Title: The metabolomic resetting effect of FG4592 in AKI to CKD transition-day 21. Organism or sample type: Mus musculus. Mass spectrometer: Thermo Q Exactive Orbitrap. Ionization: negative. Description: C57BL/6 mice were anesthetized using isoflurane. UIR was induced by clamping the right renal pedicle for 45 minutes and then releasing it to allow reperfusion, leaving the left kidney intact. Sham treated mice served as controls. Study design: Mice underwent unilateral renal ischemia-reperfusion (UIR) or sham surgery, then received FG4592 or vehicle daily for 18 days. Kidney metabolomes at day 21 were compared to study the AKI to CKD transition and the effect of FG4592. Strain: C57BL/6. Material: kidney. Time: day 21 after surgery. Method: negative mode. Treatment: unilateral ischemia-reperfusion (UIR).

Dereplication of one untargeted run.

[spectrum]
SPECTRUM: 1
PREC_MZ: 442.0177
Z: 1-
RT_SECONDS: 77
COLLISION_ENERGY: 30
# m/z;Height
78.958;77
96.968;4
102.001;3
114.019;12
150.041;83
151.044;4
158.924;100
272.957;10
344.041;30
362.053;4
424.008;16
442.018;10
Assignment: Fragment formulas: 96.968 H2O4P-, 78.958 O3P-. [M-H]- of Guanosine diphosphate (C10H15N5O11P2); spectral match. C(OP(=O)(O)OP(=O)(O)O)C1OC(n2cnc3c(=O)nc(N)[nH]c32)C(O)C1O A positional isomer or stereoisomer could give the same spectrum.

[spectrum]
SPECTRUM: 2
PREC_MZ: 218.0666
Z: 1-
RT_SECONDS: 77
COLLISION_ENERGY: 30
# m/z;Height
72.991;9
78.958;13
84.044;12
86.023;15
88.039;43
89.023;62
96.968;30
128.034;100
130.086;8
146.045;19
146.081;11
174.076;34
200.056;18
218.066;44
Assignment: Assigned ions: 128.034 C5H6NO3-, 89.023 C3H5O3-, 88.039 C3H6NO2-. The ion is C8H12NO6-. Class: Carboxylic acids and derivatives.

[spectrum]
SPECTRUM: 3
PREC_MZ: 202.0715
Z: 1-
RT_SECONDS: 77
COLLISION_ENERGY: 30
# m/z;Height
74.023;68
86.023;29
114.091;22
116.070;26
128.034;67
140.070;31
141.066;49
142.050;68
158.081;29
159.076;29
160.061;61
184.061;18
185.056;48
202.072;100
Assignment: Main product ions: 142.050 C6H8NO3-, 74.023 C2H4NO2-. The ion is C8H12NO5-. Class: Carboxylic acids and derivatives.
